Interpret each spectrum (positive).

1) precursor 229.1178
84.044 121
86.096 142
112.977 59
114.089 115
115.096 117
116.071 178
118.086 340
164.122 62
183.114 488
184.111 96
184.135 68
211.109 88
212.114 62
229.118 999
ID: C10H17N2O4+; most likely C10H16N2O4 as [M+H]+. No structure assigned. Class: Carboxylic acids and derivatives. tR 87 s.
Candidates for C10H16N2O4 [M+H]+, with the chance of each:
Pyroglutamylvaline, CC(C)C(NC(=O)C1CCC(=O)N1)C(=O)O 36%
other 64%

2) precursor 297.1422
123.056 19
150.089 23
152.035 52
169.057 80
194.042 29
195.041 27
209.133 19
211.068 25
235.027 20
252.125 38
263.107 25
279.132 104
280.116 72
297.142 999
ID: C12H22N2NaO5+; most likely C12H22N2O5 as [M+Na]+. No structure assigned. tR 116 s.
Candidates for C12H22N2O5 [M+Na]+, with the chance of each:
N(2)-(3-hydroxy-3-methylhexanoyl)-glutamine, CCCC(C)(O)CC(=O)NC(CCC(N)=O)C(=O)O 30%
5-amino-2-(3-hydroxyheptanoylamino)-5-oxopentanoic acid, CCCCC(O)CC(=O)NC(CCC(N)=O)C(=O)O (in silico) 5%
other 65%

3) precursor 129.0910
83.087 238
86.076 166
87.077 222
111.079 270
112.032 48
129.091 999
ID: C7H13O2+; most likely C7H12O2 as [M+H]+. No structure assigned. tR 149 s.
Candidates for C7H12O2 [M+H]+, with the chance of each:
3-methyl-4-propyloxetan-2-one, CCCC1OC(=O)C1C 20%
5-propyloxolan-2-one, CCCC1CCC(=O)O1 9%
2-methylhexano-6-lactone, CC1CCCCOC1=O 8%
other 63%

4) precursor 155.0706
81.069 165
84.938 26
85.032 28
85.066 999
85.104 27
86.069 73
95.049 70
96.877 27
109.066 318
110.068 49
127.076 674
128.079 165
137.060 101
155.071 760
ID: Ion formula C8H11O3+; adduct and structure open. tR 157 s.

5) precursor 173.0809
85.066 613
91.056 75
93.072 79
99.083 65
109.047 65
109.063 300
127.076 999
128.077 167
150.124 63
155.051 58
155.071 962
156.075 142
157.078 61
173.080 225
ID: C8H13O4+; most likely C8H12O4 as [M+H]+. No structure assigned. tR 157 s.

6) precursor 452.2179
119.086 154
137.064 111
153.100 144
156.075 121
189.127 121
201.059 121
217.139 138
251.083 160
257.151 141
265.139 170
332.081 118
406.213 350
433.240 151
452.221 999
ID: No annotation. tR 161 s.

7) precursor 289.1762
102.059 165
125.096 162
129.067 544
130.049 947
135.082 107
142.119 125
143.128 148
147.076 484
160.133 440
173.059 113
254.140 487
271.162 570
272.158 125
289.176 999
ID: C13H25N2O5+; most likely C13H24N2O5 as [M+H]+. No structure assigned. tR 167 s.
Candidates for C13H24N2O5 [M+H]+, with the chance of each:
5-amino-2-(3-hydroxyoctanoylamino)-5-oxopentanoic acid, CCCCCC(O)CC(=O)NC(CCC(N)=O)C(=O)O (in silico) 18%
CCCCC(C)(O)CC(=O)NC(CCC(N)=O)C(=O)O 6%
other 76%

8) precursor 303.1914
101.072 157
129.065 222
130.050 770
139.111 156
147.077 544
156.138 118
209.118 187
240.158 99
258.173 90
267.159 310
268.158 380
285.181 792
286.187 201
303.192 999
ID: C14H27N2O5+; most likely C14H26N2O5 as [M+H]+. No structure assigned. Class: Carboxylic acids and derivatives. tR 189 s.

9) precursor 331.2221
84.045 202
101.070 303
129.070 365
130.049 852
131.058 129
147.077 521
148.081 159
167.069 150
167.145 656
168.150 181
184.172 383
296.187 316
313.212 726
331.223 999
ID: C16H31N2O5+; most likely C16H30N2O5 as [M+H]+. No structure assigned. tR 239 s.

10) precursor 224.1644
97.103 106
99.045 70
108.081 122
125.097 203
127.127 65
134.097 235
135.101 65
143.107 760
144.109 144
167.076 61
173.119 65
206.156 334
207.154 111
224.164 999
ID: C13H22NO2+; most likely C13H21NO2 as [M+H]+. No structure assigned. tR 241 s.

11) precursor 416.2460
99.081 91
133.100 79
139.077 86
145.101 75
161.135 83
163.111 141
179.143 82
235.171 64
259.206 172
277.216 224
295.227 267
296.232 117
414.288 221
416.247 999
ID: C21H38NO5S+; most likely C21H37NO5S as [M+H]+. No structure assigned. tR 252 s.

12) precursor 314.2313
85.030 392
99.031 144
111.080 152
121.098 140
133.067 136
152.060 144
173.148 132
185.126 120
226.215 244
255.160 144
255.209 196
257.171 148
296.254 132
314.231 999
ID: Level 3: CAR 10:1 | C17H31NO4 | [M+H]+. tR 253 s.

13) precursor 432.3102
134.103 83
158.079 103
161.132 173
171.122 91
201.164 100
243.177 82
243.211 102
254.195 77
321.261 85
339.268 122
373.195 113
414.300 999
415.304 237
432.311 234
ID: Ion formula C26H42NO4+; adduct and structure open. tR 270 s.

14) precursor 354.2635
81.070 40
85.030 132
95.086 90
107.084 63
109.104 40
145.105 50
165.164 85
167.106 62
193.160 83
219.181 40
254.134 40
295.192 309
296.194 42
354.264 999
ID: Lipid: CAR 13:2 (C20H35NO4, [M+H]+). The chain is known only by its carbons and double bonds. tR 280 s.

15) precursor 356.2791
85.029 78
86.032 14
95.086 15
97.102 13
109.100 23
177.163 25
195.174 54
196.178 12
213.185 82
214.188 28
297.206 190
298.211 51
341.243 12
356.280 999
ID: Ion formula C20H38NO4+; adduct and structure open. tR 294 s.

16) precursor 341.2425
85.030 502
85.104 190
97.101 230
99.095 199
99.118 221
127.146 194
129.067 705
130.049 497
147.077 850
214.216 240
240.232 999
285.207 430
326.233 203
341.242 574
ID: Ion formula C18H33N2O4+; adduct and structure open. tR 297 s.

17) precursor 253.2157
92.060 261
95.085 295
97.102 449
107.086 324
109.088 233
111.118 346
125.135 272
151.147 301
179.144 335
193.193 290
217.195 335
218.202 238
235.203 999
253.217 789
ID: Ion formula C16H29O2+; adduct and structure open. tR 320 s.

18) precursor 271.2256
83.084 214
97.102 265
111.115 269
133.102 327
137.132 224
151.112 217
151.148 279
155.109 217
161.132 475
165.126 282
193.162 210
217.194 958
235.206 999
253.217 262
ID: Ion formula C16H31O3+; adduct and structure open. tR 321 s.

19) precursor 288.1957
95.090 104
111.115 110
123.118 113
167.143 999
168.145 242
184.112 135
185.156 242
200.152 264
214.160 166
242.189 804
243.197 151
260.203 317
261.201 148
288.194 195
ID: Ion formula C18H26NO2+; adduct and structure open. tR 324 s.

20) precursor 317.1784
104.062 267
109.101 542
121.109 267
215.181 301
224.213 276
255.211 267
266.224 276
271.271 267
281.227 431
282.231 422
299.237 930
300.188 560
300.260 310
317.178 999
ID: No annotation. tR 332 s.

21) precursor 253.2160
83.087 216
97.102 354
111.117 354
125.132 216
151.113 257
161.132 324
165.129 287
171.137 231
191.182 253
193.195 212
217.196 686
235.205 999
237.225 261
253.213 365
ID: Ion formula C16H29O2+; adduct and structure open. tR 348 s.

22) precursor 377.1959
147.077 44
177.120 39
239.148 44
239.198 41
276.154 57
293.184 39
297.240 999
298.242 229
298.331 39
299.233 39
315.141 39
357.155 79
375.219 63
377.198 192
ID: C16H34NaO6S+; most likely C16H34O6S as [M+Na]+. No structure assigned. tR 349 s.
Candidates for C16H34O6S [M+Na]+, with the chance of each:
2-(2-dodecoxyethoxy)ethyl hydrogen sulfate, CCCCCCCCCCCCOCCOCCOS(=O)(=O)O 46%
other 54%

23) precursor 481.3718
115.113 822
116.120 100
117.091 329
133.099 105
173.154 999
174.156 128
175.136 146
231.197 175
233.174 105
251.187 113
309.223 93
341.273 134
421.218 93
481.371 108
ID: C25H53O8+; most likely C25H52O8 as [M+H]+. No structure assigned. Class: Organooxygen compounds. tR 358 s.
Candidates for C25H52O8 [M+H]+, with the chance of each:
CCCCOCC(C)OCC(C)OCC(C)OCC(C)OCC(C)OCC(C)OCC(C)O 15%
CC(C)COC(C)COC(C)COC(C)COC(C)COC(C)COC(C)COC(C)CO 15%
CCCCOC(C)COC(C)COC(C)COC(C)COC(C)COC(C)COC(C)CO 6%
CCC(C)OCC(C)OCC(C)OCC(C)OCC(C)OCC(C)OCC(C)OCC(C)O 4%
other 60%

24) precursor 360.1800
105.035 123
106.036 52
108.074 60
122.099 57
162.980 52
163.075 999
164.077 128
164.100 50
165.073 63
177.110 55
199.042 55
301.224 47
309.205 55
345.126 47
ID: Ion formula C20H26NO5+; adduct and structure open. tR 367 s.

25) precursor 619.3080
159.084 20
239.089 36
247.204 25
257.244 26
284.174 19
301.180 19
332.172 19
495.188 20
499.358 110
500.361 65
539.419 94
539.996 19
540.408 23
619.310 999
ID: No annotation. tR 372 s.

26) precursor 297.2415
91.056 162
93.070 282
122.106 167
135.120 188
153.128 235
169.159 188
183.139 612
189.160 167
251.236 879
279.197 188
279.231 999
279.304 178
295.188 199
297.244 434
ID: Ion formula C18H33O3+; adduct and structure open. tR 385 s.

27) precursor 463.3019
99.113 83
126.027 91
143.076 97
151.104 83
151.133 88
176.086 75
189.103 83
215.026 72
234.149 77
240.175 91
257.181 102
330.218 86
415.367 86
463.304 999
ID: No annotation. tR 388 s.

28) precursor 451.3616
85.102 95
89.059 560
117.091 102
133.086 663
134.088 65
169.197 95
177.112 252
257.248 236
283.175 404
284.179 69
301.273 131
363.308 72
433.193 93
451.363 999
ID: C24H51O7+; most likely C24H50O7 as [M+H]+. No structure assigned. Class: Organooxygen compounds. tR 399 s.
Candidates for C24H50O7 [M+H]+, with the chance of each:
Hexaethylene glycol monododecyl ether, CCCCCCCCCCCCOCCOCCOCCOCCOCCOCCO 46%
other 54%

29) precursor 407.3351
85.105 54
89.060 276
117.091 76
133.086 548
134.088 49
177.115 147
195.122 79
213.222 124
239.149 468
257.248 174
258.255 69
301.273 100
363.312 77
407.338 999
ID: Formula C22H46O6, ion [M+H]+. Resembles Laureth-5 (CCCCCCCCCCCCOCCOCCOCCOCCOCCO) but not peak for peak; possibly an isomer. Chain isomers are possible. tR 399 s.

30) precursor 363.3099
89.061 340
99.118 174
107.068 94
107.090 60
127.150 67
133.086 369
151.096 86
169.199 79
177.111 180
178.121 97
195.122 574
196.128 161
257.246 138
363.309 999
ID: Ion formula C20H43O5+; adduct and structure open. May be an in-source fragment. tR 402 s.

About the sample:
Source: Homo sapiens
MS platform: maXis
Study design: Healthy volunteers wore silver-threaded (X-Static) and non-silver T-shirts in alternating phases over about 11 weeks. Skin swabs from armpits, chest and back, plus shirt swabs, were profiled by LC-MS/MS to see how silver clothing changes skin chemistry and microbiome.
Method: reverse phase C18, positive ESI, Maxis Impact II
Material: skin swab, armpit
Clinical group: healthy
Time: Week 9
Data set: Lululemon clothes study
